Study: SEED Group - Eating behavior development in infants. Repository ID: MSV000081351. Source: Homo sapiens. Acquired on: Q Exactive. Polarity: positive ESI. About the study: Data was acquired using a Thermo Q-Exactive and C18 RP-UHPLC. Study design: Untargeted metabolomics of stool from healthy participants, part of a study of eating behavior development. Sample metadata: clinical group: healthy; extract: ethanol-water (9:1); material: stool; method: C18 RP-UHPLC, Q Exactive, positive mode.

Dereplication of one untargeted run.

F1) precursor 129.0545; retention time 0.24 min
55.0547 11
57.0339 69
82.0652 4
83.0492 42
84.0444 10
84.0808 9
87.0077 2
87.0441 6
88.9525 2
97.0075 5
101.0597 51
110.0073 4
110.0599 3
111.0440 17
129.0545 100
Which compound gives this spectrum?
Putatively 4-Hydroxy-2,5-Dimethylfuran-3(2h)-One (C6H8O3, [M+H]+): CC1=C(O)C(=O)C(C)O1.
Annotated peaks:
  55.0547 C4H7+ (C2H2O3 lost)
  57.0339 C3H5O+ (C3H4O2 lost)
  83.0492 C5H7O+ (CH2O2 lost)
  87.0441 C4H7O2+ (C2H2O lost)
  101.0597 C5H9O2+ (CO lost)
  111.0440 C6H7O2+ (H2O lost)
  129.0545 precursor

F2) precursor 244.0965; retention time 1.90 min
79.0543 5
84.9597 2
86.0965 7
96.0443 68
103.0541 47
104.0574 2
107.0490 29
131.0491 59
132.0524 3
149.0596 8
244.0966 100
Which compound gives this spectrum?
Ion formula C14H14NO3+; adduct and structure open. (p = 0.94).
Annotated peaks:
  79.0543 C6H7+
  96.0443 C5H6NO+
  103.0541 C8H7+
  107.0490 C7H7O+
  131.0491 C9H7O+
  149.0596 C9H9O2+ (C5H5NO lost)
  244.0966 precursor
Ranked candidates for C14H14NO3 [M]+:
  2-(3-hydroxypyridin-1-ium-1-yl)-3-phenylpropanoate, O=C(O)C(Cc1ccccc1)[n+]1cccc(O)c1 (30%)
  none of these (70%)

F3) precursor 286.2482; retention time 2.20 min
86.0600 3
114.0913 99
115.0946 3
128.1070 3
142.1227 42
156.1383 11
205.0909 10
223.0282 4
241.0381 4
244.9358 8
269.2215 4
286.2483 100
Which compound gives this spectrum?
Ion formula C15H32N3O2+; adduct and structure open. (p = 0.96).
Annotated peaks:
  114.0913 C6H12NO+
  142.1227 C8H16NO+
  156.1383 C9H18NO+
  286.2483 precursor

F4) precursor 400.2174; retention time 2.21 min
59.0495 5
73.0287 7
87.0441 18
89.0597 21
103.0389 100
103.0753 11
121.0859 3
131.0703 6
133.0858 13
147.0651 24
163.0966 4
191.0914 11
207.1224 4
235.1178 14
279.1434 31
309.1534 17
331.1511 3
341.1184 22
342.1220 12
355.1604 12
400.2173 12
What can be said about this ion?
C16H34NO10+; most likely C16H30O10 as [M+NH4]+. No structure assigned. (p = 0.90).
Annotated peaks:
  59.0495 C3H7O+
  73.0287 C3H5O2+
  87.0441 C4H7O2+
  89.0597 C4H9O2+
  103.0389 C4H7O3+
  103.0753 C5H11O2+
  131.0703 C6H11O3+
  147.0651 C6H11O4+
  163.0966 C7H15O4+
  191.0914 C8H15O5+
  207.1224 C9H19O5+
  235.1178 C10H19O6+
  279.1434 C12H23O7+
  309.1534 C13H25O8+ (C3H9NO2 lost)
  355.1604 C14H27O10+ (C2H7N lost)
  400.2173 precursor
Ranked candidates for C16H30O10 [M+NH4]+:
  COC(=O)CCOCCOCCOCCOCCOCCOCC(=O)O (14%)
  CCOC(=O)COCCOCCOCCOCCOCCOCC(=O)O (in silico) (11%)
  none of these (75%)

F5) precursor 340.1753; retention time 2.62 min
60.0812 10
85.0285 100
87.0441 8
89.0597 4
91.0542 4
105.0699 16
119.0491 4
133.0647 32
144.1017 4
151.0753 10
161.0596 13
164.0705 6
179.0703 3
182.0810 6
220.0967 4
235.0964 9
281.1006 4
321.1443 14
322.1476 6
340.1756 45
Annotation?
Ion formula C17H26NO6+; adduct and structure open. (p = 1.00).
Annotated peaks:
  60.0812 C3H10N+
  85.0285 C4H5O2+
  87.0441 C4H7O2+
  91.0542 C7H7+
  105.0699 C8H9+
  133.0647 C9H9O+
  151.0753 C9H11O2+
  161.0596 C10H9O2+
  164.0705 C9H10NO2+
  182.0810 C9H12NO3+
  220.0967 C12H14NO3+
  235.0964 C13H15O4+
  340.1756 precursor

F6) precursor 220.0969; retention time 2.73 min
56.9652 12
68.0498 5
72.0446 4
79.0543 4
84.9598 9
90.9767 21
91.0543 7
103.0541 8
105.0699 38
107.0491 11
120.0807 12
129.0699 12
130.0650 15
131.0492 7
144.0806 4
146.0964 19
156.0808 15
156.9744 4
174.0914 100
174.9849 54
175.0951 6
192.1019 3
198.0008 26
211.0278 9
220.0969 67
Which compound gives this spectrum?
Ion formula C12H14NO3+; adduct and structure open. (p = 0.99).
Annotated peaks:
  68.0498 C4H6N+
  79.0543 C6H7+
  91.0543 C7H7+
  103.0541 C8H7+
  105.0699 C8H9+
  107.0491 C7H7O+
  120.0807 C8H10N+
  129.0699 C10H9+ (C2H5NO3 lost)
  130.0650 C9H8N+ (C3H6O3 lost)
  131.0492 C9H7O+ (C3H7NO2 lost)
  144.0806 C10H10N+ (C2H4O3 lost)
  146.0964 C10H12N+ (C2H2O3 lost)
  156.0808 C11H10N+ (CH2O2 + H2O lost)
  174.0914 C11H12NO+ (CH2O2 lost)
  220.0969 precursor

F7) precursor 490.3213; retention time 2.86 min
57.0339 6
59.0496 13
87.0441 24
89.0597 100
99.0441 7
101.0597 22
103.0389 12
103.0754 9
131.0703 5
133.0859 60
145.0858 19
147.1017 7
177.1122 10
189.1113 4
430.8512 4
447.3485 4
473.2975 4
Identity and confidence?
Level 3: related to the [M+NH4]+ ion of undecaethylene glycol, OCCOCCOCCOCCOCCOCCOCCOCCOCCOCCOCCO, with -CH2O (-30.0106 Da). So [M+NH4]+ of C21H44O11. Treat the relationship as a lead only.
Annotated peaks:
  57.0339 C3H5O+
  59.0496 C3H7O+
  87.0441 C4H7O2+
  89.0597 C4H9O2+
  101.0597 C5H9O2+
  103.0754 C5H11O2+
  131.0703 C6H11O3+
  145.0858 C7H13O3+
  147.1017 C7H15O3+
  177.1122 C8H17O4+

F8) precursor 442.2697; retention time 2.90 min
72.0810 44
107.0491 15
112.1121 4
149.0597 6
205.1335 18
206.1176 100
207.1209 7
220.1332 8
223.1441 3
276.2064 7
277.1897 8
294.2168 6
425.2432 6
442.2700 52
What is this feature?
C25H36N3O4+; most likely C25H35N3O4 as [M+H]+. No structure assigned. (p = 0.97).
Annotated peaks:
  72.0810 C4H10N+
  107.0491 C7H7O+
  149.0597 C9H9O2+
  205.1335 C12H17N2O+
  206.1176 C12H16NO2+
  220.1332 C13H18NO2+
  276.2064 C16H26N3O+
  294.2168 C16H28N3O2+
  425.2432 C25H33N2O4+ (NH3 lost)
  442.2700 precursor
Ranked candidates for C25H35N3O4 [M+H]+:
  NCCCCN(CCCNC(=O)CCc1ccc(O)cc1)C(=O)CCc1ccc(O)cc1 (in silico) (17%)
  O=C(CCc1ccc(O)cc1)NCCCCNCCCNC(=O)CCc1ccc(O)cc1 (in silico) (3%)
  none of these (80%)

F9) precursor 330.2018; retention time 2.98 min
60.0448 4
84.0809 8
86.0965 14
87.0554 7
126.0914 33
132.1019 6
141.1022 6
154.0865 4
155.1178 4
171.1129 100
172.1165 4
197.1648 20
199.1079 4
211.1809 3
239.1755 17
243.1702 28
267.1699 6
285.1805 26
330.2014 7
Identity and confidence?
Ion formula C15H28N3O5+; adduct and structure open. (p = 0.92).
Annotated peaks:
  60.0448 C2H6NO+
  84.0809 C5H10N+
  86.0965 C5H12N+
  87.0554 C3H7N2O+
  126.0914 C7H12NO+
  132.1019 C6H14NO2+
  141.1022 C7H13N2O+
  171.1129 C8H15N2O2+
  197.1648 C11H21N2O+
  199.1079 C9H15N2O3+
  239.1755 C13H23N2O2+ (C2H5NO3 lost)
  243.1702 C12H23N2O3+ (C3H5NO2 lost)
  267.1699 C14H23N2O3+ (CH5NO2 lost)
  285.1805 C14H25N2O4+ (CH3NO lost)
  330.2014 precursor

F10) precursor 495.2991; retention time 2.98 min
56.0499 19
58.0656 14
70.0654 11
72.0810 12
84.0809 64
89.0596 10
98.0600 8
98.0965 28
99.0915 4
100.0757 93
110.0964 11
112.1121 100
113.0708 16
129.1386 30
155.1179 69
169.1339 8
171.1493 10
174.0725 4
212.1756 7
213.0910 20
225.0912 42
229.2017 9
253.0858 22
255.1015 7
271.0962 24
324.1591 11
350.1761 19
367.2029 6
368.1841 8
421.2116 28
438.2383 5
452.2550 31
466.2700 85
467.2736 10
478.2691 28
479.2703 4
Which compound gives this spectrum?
C28H39N4O4+; most likely C28H38N4O4 as [M+H]+. No structure assigned. (p = 0.99).
Annotated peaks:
  56.0499 C3H6N+
  58.0656 C3H8N+
  70.0654 C4H8N+
  72.0810 C4H10N+
  84.0809 C5H10N+
  98.0600 C5H8NO+
  98.0965 C6H12N+
  100.0757 C5H10NO+
  110.0964 C7H12N+
  112.1121 C7H14N+
  113.0708 C5H9N2O+
  129.1386 C7H17N2+
  155.1179 C8H15N2O+
  169.1339 C9H17N2O+
  171.1493 C9H19N2O+
  212.1756 C11H22N3O+
  213.0910 C14H13O2+
  225.0912 C15H13O2+
  229.2017 C11H25N4O+
  253.0858 C16H13O3+
  255.1015 C16H15O3+
  271.0962 C16H15O4+
  324.1591 C20H22NO3+
  350.1761 C22H24NO3+
  367.2029 C22H27N2O3+
  421.2116 C25H29N2O4+ (C3H10N2 lost)
  438.2383 C25H32N3O4+ (C3H7N lost)
  452.2550 C26H34N3O4+ (C2H5N lost)
  466.2700 C27H36N3O4+ (CH3N lost)
  478.2691 C28H36N3O4+ (NH3 lost)
Ranked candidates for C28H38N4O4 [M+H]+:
  O=C1CC2NCCCNCCCCN(CCCN1)C(=O)CCc1ccc(O)c(c1)Oc1ccc2cc1 (in silico) (18%)
  none of these (82%)

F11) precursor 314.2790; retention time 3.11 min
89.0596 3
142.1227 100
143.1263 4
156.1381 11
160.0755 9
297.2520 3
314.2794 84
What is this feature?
C17H36N3O2+; most likely C17H35N3O2 as [M+H]+. No structure assigned. (p = 0.91).
Annotated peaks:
  142.1227 C8H16NO+
  156.1381 C9H18NO+
  314.2794 precursor

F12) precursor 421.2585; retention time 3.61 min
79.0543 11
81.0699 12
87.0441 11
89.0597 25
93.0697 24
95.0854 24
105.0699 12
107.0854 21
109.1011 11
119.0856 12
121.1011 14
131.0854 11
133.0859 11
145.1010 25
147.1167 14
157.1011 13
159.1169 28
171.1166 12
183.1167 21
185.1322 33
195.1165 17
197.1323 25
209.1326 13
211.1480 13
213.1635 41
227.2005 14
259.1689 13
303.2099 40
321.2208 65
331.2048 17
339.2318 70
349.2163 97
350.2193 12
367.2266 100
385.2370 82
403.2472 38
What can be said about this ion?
Ion formula C24H37O6+; adduct and structure open. Likely class: Steroids and steroid derivatives. (p = 1.00).
Annotated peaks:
  79.0543 C6H7+
  81.0699 C6H9+
  87.0441 C4H7O2+
  93.0697 C7H9+
  95.0854 C7H11+
  105.0699 C8H9+
  107.0854 C8H11+
  109.1011 C8H13+
  119.0856 C9H11+
  121.1011 C9H13+
  131.0854 C10H11+
  145.1010 C11H13+
  147.1167 C11H15+
  157.1011 C12H13+
  159.1169 C12H15+
  171.1166 C13H15+
  183.1167 C14H15+
  185.1322 C14H17+
  195.1165 C15H15+
  197.1323 C15H17+
  209.1326 C16H17+
  211.1480 C16H19+
  213.1635 C16H21+
  227.2005 C14H27O2+
  259.1689 C17H23O2+
  303.2099 C23H27+
  321.2208 C23H29O+
  331.2048 C24H27O+ (H10O5 lost)
  339.2318 C23H31O2+ (CH6O4 lost)
  349.2163 C24H29O2+ (H8O4 lost)
  367.2266 C24H31O3+ (3 H2O lost)
  385.2370 C24H33O4+ (2 H2O lost)
  403.2472 C24H35O5+ (H2O lost)

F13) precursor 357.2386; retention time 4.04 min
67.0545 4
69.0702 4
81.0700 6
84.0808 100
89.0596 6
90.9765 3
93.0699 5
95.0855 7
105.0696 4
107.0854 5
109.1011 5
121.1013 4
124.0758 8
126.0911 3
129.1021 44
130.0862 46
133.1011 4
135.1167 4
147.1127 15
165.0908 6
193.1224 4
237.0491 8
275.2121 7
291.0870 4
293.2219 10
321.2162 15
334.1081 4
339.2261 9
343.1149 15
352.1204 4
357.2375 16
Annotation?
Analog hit: FA 12:2 amide of lysine | [M+H]+ | delta +31.9898 | +O2. Likely C18H32N2O5, observed as [M+H]+. Reads as two more oxygens. Treat the relationship as a lead only.
Annotated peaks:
  67.0545 C5H7+
  69.0702 C5H9+
  81.0700 C6H9+
  84.0808 C5H10N+
  93.0699 C7H9+
  95.0855 C7H11+
  105.0696 C8H9+
  107.0854 C8H11+
  109.1011 C8H13+
  121.1013 C9H13+
  129.1021 C6H13N2O+
  130.0862 C6H12NO2+
  135.1167 C10H15+
  147.1127 C6H15N2O2+
  165.0908 C10H13O2+
  193.1224 C12H17O2+
  321.2162 C18H29N2O3+ (2 H2O lost)
  357.2375 precursor

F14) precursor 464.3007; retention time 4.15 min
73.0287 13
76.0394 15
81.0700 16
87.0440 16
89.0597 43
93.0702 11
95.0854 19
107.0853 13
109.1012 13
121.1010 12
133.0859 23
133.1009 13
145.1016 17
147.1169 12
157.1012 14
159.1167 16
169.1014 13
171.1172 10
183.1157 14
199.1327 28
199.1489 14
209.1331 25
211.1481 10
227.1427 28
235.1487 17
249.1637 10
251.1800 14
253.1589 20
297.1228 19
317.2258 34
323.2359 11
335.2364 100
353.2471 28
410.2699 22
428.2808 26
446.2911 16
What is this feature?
Ion formula C26H42NO6+; adduct and structure open. (p = 0.99).
Annotated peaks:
  73.0287 C3H5O2+
  76.0394 C2H6NO2+
  81.0700 C6H9+
  87.0440 C4H7O2+
  93.0702 C7H9+
  95.0854 C7H11+
  107.0853 C8H11+
  109.1012 C8H13+
  121.1010 C9H13+
  145.1016 C11H13+
  147.1169 C11H15+
  157.1012 C12H13+
  159.1167 C12H15+
  169.1014 C13H13+
  171.1172 C13H15+
  199.1327 C11H19O3+
  199.1489 C15H19+
  209.1331 C16H17+
  211.1481 C16H19+
  227.1427 C16H19O+
  235.1487 C18H19+
  249.1637 C19H21+
  251.1800 C19H23+
  253.1589 C18H21O+
  317.2258 C24H29+
  323.2359 C23H31O+
  335.2364 C24H31O+
  353.2471 C24H33O2+
  410.2699 C26H36NO3+ (3 H2O lost)
  428.2808 C26H38NO4+ (2 H2O lost)
  446.2911 C26H40NO5+ (H2O lost)

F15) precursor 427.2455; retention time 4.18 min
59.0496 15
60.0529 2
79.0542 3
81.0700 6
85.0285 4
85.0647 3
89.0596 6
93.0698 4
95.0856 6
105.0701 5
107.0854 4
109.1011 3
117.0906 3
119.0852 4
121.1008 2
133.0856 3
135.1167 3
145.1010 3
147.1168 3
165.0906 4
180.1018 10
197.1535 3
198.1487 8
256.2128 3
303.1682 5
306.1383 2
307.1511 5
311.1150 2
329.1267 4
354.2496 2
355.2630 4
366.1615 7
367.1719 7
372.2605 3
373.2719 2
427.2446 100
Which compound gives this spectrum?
Ion formula C24H36NaO5+; adduct and structure open. This ion alone may not settle the call. (p = 0.92).
Annotated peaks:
  59.0496 C3H7O+
  79.0542 C6H7+
  81.0700 C6H9+
  85.0285 C4H5O2+
  85.0647 C5H9O+
  93.0698 C7H9+
  95.0856 C7H11+
  105.0701 C8H9+
  107.0854 C8H11+
  109.1011 C8H13+
  117.0906 C6H13O2+
  119.0852 C9H11+
  121.1008 C9H13+
  135.1167 C10H15+
  145.1010 C11H13+
  147.1168 C11H15+
  165.0906 C10H13O2+
  197.1535 C12H21O2+
  307.1511 C15H24NaO5+
  427.2446 precursor

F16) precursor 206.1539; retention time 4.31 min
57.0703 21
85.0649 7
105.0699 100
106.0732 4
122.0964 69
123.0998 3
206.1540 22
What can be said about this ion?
C13H20NO+; most likely C13H19NO as [M+H]+. No structure assigned. (p = 0.98).
Annotated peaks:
  57.0703 C4H9+
  85.0649 C5H9O+
  105.0699 C8H9+
  122.0964 C8H12N+ (C5H8O lost)
  206.1540 precursor
Ranked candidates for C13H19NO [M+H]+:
  N-(2-phenylethyl)pentanamide, CCCCC(=O)NCCc1ccccc1 (19%)
  3-methyl-n-(2-phenylethyl)butanamide, CC(C)CC(=O)NCCc1ccccc1 (19%)
  2-Methylbutyric acid 2-phenylethylamide, CCC(C)C(=O)NCCc1ccccc1 (3%)
  none of these (59%)

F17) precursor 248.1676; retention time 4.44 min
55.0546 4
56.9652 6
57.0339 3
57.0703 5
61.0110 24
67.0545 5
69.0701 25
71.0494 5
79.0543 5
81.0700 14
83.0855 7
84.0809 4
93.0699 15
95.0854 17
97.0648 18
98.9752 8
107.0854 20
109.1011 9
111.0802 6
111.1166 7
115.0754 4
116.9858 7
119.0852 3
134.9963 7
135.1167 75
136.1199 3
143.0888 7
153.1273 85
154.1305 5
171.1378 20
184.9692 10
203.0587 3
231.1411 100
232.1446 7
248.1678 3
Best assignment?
Ion formula C12H26NO2S+; adduct and structure open. (p = 0.98).
Annotated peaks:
  55.0546 C4H7+
  57.0703 C4H9+
  61.0110 C2H5S+
  67.0545 C5H7+
  69.0701 C5H9+
  71.0494 C4H7O+
  79.0543 C6H7+
  81.0700 C6H9+
  83.0855 C6H11+
  84.0809 C5H10N+
  93.0699 C7H9+
  95.0854 C7H11+
  97.0648 C6H9O+
  107.0854 C8H11+
  109.1011 C8H13+
  111.0802 C7H11O+
  111.1166 C8H15+
  135.1167 C10H15+
  143.0888 C8H15S+
  153.1273 C10H17O+ (C2H9NOS lost)
  171.1378 C10H19O2+ (C2H7NS lost)
  231.1411 C12H23O2S+ (NH3 lost)
  248.1678 precursor

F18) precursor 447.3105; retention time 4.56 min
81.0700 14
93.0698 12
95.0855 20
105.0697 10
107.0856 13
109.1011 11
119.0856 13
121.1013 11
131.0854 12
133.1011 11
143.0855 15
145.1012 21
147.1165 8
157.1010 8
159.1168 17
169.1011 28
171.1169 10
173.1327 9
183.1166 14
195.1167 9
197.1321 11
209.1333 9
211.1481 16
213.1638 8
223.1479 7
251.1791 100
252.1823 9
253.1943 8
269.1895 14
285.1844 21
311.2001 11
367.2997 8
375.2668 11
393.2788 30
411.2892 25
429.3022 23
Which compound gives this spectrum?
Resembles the [M+H-H2O]+ spectrum of Varanic acid (CC(CCC(O)C(C)C(=O)O)C1CCC2C3C(O)CC4CC(O)CCC4(C)C3CC(O)C12C, m/z 449.3262); the precursor differs by -H2. Ion formula C27H43O5+. Treat the relationship as a lead only.
Annotated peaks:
  105.0697 C8H9+
  107.0856 C8H11+
  119.0856 C9H11+
  121.1013 C9H13+
  131.0854 C10H11+
  143.0855 C11H11+
  145.1012 C11H13+
  147.1165 C11H15+
  157.1010 C12H13+
  159.1168 C12H15+
  169.1011 C13H13+
  171.1169 C13H15+
  173.1327 C13H17+
  183.1166 C14H15+
  195.1167 C15H15+
  197.1321 C15H17+
  209.1333 C16H17+
  211.1481 C16H19+
  213.1638 C16H21+
  223.1479 C17H19+
  253.1943 C19H25+
  285.1844 C19H25O2+
  367.2997 C26H39O+ (CH4O4 lost)
  393.2788 C27H37O2+ (3 H2O lost)
  411.2892 C27H39O3+ (2 H2O lost)
